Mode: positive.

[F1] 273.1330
273.133:100[precursor] 139.075:32[C8H11O2+] 183.102:29[C10H15O3+ (loss of C3H6O3)] 113.060:15[C6H9O2+] 115.075:14[C6H11O2+] 111.080:14[C7H11O+] 123.080:12[C8H11O+] 211.096:12[C11H15O4+ (loss of C2H6O2)] 127.039:10[C6H7O3+] 255.122:9[C13H19O5+ (loss of H2O)] 95.085:8[C7H11+] 167.070:7[C9H11O3+] 87.044:7[C4H7O2+] 159.047:6 165.091:6[C10H13O2+] 93.070:6[C7H9+] 121.065:5[C8H9O+] 97.065:5[C6H9O+] 193.086:5[C11H13O3+ (loss of C2H8O3)] 137.096:4[C9H13O+] 141.054:4[C7H9O3+] 141.091:4[C8H13O2+] 245.138:4[C12H21O5+ (loss of CO)] 155.107:4[C9H15O2+] 169.086:3[C9H13O3+] 109.101:3[C8H13+] 123.044:3[C7H7O2+] 85.065:3[C5H9O+] 227.128:3[C12H19O4+ (loss of CH2O2)] 125.060:3[C7H9O2+] 127.075:3[C7H11O2+] 129.091:3[C7H13O2+] 167.107:2[C10H15O2+] 121.101:2[C9H13+] 147.080:2[C10H11O+] 86.096:2
Annotation: Tentative composition C13H21O6+. Eluted at 1.9 min.

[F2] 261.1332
101.060:100[C5H9O2+] 119.070:95[C5H11O3+] 75.044:49[C3H7O2+] 89.060:23[C4H9O2+] 113.060:15[C6H9O2+] 261.133:12[precursor] 175.096:6[C8H15O4+ (loss of C4H6O2)] 83.049:5[C5H7O+] 87.044:4[C4H7O2+] 99.044:3 120.081:3
Annotation: Tentative composition C12H21O6+. This ion alone may not settle the call. Eluted at 1.9 min.

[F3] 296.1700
261.133:100[C12H21O6+ (loss of H2O + NH3)] 143.070:69[C7H11O3+] 119.070:62[C5H11O3+] 101.060:45[C5H9O2+] 175.096:12[C8H15O4+] 89.060:10[C4H9O2+] 113.060:10[C6H9O2+] 75.044:10[C3H7O2+] 87.044:4[C4H7O2+] 187.096:3
Annotation: C12H26NO7+; most likely C12H22O7 as [M+NH4]+. No structure assigned. Eluted at 1.9 min.

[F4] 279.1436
143.070:100[C7H11O3+] 119.070:78[C5H11O3+] 101.060:64[C5H9O2+] 261.133:48[C12H21O6+ (loss of H2O)] 75.044:19[C3H7O2+] 89.060:15[C4H9O2+] 113.060:13[C6H9O2+] 175.096:9[C8H15O4+] 87.044:8[C4H7O2+] 187.096:4[C9H15O4+ (loss of C3H8O3)] 149.023:4 99.044:2 83.049:2
Annotation: C12H23O7+; most likely C12H22O7 as [M+H]+. No structure assigned. Eluted at 1.9 min.

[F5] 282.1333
282.133:100[precursor] 131.094:69 127.075:30[C7H11O2+] 89.023:18[C3H5O3+] 130.086:12[C6H12NO2+] 99.080:9[C6H11O+] 136.112:5[C9H14N+] 247.099:4 145.086:4[C7H13O3+] 96.995:4 102.091:4[C5H12NO+] 155.081:3 86.097:3 89.060:2 112.076:2 223.064:2 101.060:2 159.065:2 81.070:2 265.091:1 177.058:1
Annotation: Tentative composition C14H20NO5+. Eluted at 2.0 min.

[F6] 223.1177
89.023:100[C3H5O3+] 117.055:39[C5H9O3+] 89.060:18[C4H9O2+] 133.086:8[C6H13O3+ (loss of C3H6O3)]
Annotation: C9H19O6+; most likely C9H18O6 as [M+H]+. No structure assigned. Eluted at 2.0 min.
Structure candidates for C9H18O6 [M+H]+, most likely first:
- ethyl 2-[2-(2-hydroxyethoxy)ethoxy]ethyl carbonate, CCOC(=O)OCCOCCOCCO (29%)
- 2-[2-(2-ethoxyethoxy)ethoxy]ethyl hydrogen carbonate, CCOCCOCCOCCOC(=O)O (9%)
- not listed (62%)

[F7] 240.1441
117.055:100[C5H9O3+] 89.023:98[C3H5O3+] 133.086:27[C6H13O3+] 89.060:24[C4H9O2+] 223.118:11[C9H19O6+ (loss of NH3)]
Annotation: The ion is C9H22NO6+. Class: Carboxylic acids and derivatives. Eluted at 2.0 min.

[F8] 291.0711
249.024:100[C8H9O9+ (loss of C3H6)] 273.061:73[C11H13O8+ (loss of H2O)] 174.972:11 223.045:6[C7H11O8+ (loss of C4H4O)] 291.071:4[precursor] 224.988:2
Annotation: Formula only (level 4): C11H14O9, [M+H]+. Eluted at 2.0 min.

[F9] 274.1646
123.080:100[C8H11O+] 95.085:48[C7H11+] 151.075:31 213.112:30[C11H17O4+ (loss of C2H7NO)] 274.164:27[precursor] 185.117:11[C10H17O3+ (loss of C3H7NO2)] 109.065:9[C7H9O+] 257.102:8 195.101:8[C11H15O3+ (loss of C2H9NO2)] 169.086:7[C9H13O3+] 167.070:5 231.123:5[C11H19O5+ (loss of C2H5N)] 212.128:5[C11H18NO3+ (loss of C2H6O2)] 256.154:5[C13H22NO4+ (loss of H2O)] 167.107:4[C10H15O2+] 184.133:4[C10H18NO2+ (loss of C3H6O3)] 141.091:4[C8H13O2+] 149.060:4 194.117:3 121.065:3 239.092:3 211.097:2
Annotation: The ion is C13H24NO5+. Eluted at 2.0 min.

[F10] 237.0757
193.049:100[C10H9O4+ (loss of C2H4O)] 149.023:48[C8H5O3+ (loss of C4H8O2)] 237.076:40[precursor] 180.102:7 152.071:2
Annotation: The ion is C12H13O5+. Eluted at 2.0 min.
Structure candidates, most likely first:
- Bis(2-Hydroxyethyl) terephthalate, O=C(OCCO)c1ccc(C(=O)OCCO)cc1 as [M+H-H2O]+ (25%)
- O=C1OCCOCCOC(=O)c2ccccc21 as [M+H]+ (8%)
- O=C1OCCOCCOC(=O)c2cccc1c2 as [M+H]+ (7%)
- O=C1OCCOCCOC(=O)c2ccc1cc2 as [M+H]+ (7%)
- not listed (53%)

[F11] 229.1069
113.060:100[C6H9O2+] 229.107:58[precursor] 167.070:16[C9H11O3+ (loss of C2H6O2)] 201.112:12[C10H17O4+ (loss of CO)] 139.075:12[C8H11O2+ (loss of C3H6O3)] 129.091:12[C7H13O2+] 185.081:9[C9H13O4+ (loss of C2H4O)] 111.080:7[C7H11O+] 151.039:6[C8H7O3+ (loss of C3H10O2)] 83.086:6[C6H11+] 95.049:6[C6H7O+] 129.055:4[C6H9O3+] 115.075:4 173.117:4 105.033:3 99.044:3 141.055:3 183.101:2 155.107:2
Annotation: The ion is C11H17O5+. Eluted at 2.0 min.

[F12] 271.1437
271.144:100[precursor] 228.126:52[C14H16N2O+•] 212.107:29[C14H14NO+ (loss of C2H5NO)] 225.112:16 253.133:15[C16H17N2O+ (loss of H2O)] 137.096:12[C9H13O+] 197.117:9 136.076:9[C8H10NO+] 102.091:8[C5H12NO+] 155.107:7[C9H15O2+] 123.117:7[C9H15+] 164.071:6[C9H10NO2+] 146.060:5[C9H8NO+] 227.118:5 81.070:5[C6H9+] 193.138:3 106.065:3[C7H8N+] 241.132:3 179.107:3[C11H15O2+ (loss of C5H4N2)] 253.227:3 202.108:3 95.086:3[C7H11+] 207.101:3 113.059:2[C6H9O2+] 145.049:2 166.092:2 107.086:2[C8H11+] 147.068:2 171.026:2 253.105:2 226.123:2 109.101:2 165.078:2 215.152:2 253.162:2 84.081:2
Annotation: C16H19N2O2+; most likely C16H18N2O2 as [M+H]+. No structure assigned. Eluted at 2.1 min.

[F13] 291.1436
143.070:100[C7H11O3+] 75.044:80[C3H7O2+] 273.133:79[C13H21O6+ (loss of H2O)] 129.055:46[C6H9O3+] 131.070:41[C6H11O3+] 185.081:34[C9H13O4+] 87.044:24[C4H7O2+] 113.060:21[C6H9O2+] 95.086:12[C7H11+] 249.025:11 139.075:11[C8H11O2+] 111.081:10[C7H11O+] 187.097:9[C9H15O4+] 97.065:9[C6H9O+] 81.070:9[C6H9+] 143.094:8 201.112:8[C10H17O4+ (loss of C3H6O3)] 101.060:7[C5H9O2+] 83.049:7[C5H7O+] 229.106:7[C11H17O5+ (loss of C2H6O2)] 291.141:6[precursor] 79.054:6[C6H7+] 184.133:6 202.108:6 93.070:6[C7H9+] 89.060:5[C4H9O2+] 109.065:5[C7H9O+] 149.081:5[C6H13O4+] 157.086:5[C8H13O3+] 273.064:4 102.091:4 167.071:4 103.039:4 123.117:4 211.097:4 95.049:4
Annotation: C13H23O7+; most likely C13H22O7 as [M+H]+. No structure assigned. Eluted at 2.2 min.
Structure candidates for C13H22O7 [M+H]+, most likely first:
- C=C(C)C(=O)OCC(O)COCC(O)COCC1CO1 (7%)
- 2,3,4-tris(oxiran-2-ylmethoxy)butan-1-ol, OCC(OCC1CO1)C(COCC1CO1)OCC1CO1 (5%)
- not listed (88%)

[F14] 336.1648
167.070:100[C9H11O3+] 273.133:63[C13H21O6+ (loss of CH5NO2)] 123.080:13[C8H11O+] 123.044:11[C7H7O2+] 133.086:10[C6H13O3+] 283.154:7 86.096:6 141.091:6[C8H13O2+] 89.060:5[C4H9O2+] 169.086:5[C9H13O3+] 120.081:3 195.102:3 177.102:2 319.139:2 213.112:2
Annotation: The ion is C14H26NO8+. Eluted at 2.2 min.

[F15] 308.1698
273.133:100[C13H21O6+ (loss of H2O + NH3)] 131.070:79[C6H11O3+] 143.070:36[C7H11O3+] 116.107:21 129.055:14[C6H9O3+] 123.117:13[C9H15+] 202.107:12[C9H16NO4+] 200.146:12 201.112:12[C10H17O4+] 113.060:10[C6H9O2+] 185.081:10 75.044:9[C3H7O2+] 229.107:8[C11H17O5+ (loss of C2H9NO2)] 81.070:7[C6H9+] 216.123:7[C10H18NO4+ (loss of C3H8O3)] 201.149:6[C11H21O3+] 187.096:6[C9H15O4+] 87.044:6[C4H7O2+] 124.120:5 111.080:5[C7H11O+] 291.144:5[C13H23O7+ (loss of NH3)] 203.110:5 133.086:5[C6H13O3+] 117.110:5 76.076:5 159.066:4[C7H11O4+] 99.044:4 84.081:4 217.127:4 145.049:4 93.070:3 115.039:3 89.060:3 101.060:3 88.076:3 121.065:3
Annotation: The ion is C13H26NO7+. Eluted at 2.2 min.

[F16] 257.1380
195.102:100[C11H15O3+ (loss of C2H6O2)] 111.044:79[C6H7O2+] 167.107:66[C10H15O2+ (loss of C3H6O3)] 125.096:62[C8H13O+] 257.138:26[precursor] 121.101:24[C9H13+] 229.089:24 109.065:22[C7H9O+] 93.070:21[C7H9+] 171.047:19 139.112:17[C9H15O+] 96.995:16 81.070:14[C6H9+] 102.091:10 107.086:9[C8H11+] 239.128:8[C13H19O4+ (loss of H2O)] 215.037:8 123.117:7[C9H15+] 87.044:7[C4H7O2+] 213.094:6 155.070:5[C8H11O3+] 211.079:4 205.053:4 149.096:3 233.048:3 91.054:3 193.139:3 211.133:3 165.022:3 202.107:3 79.054:3
Annotation: C13H21O5+; most likely C13H20O5 as [M+H]+. No structure assigned. Eluted at 2.3 min.

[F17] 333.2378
131.070:100[C6H11O3+] 333.237:92[precursor] 185.165:46[C10H21N2O+] 212.164:35[C12H22NO2+] 229.191:24[C12H25N2O2+] 113.060:18[C6H9O2+] 142.159:9[C9H20N+] 181.086:8[C10H13O3+] 247.201:7[C12H27N2O3+ (loss of C4H6O2)] 88.039:5[C3H6NO2+] 168.138:4[C10H18NO+] 243.123:4 271.118:4 315.144:2 87.044:2 153.091:2 125.096:2
Annotation: C16H33N2O5+; most likely C16H32N2O5 as [M+H]+. No structure assigned. Class: Carboxylic acids and derivatives. Eluted at 2.3 min.

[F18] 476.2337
89.023:100[C3H5O3+] 133.086:80[C6H13O3+] 89.060:63[C4H9O2+] 177.076:7[C7H13O5+] 130.086:6 221.102:5[C9H17O6+] 120.081:5 133.050:5[C5H9O4+] 459.208:5[C18H35O13+ (loss of NH3)] 265.127:3 86.096:3 447.345:2
Annotation: Level 4: C18H38NO13+. Eluted at 2.3 min.

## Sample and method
Organism: Homo sapiens
MS platform: Q Exactive
Method: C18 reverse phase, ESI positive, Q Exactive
Clinical group: no disease reported
Extract: methanol-water (1:1)
Material: tooth powder
Data set: phase2 1000 teeth
Tags: Teeth, Stains
MassIVE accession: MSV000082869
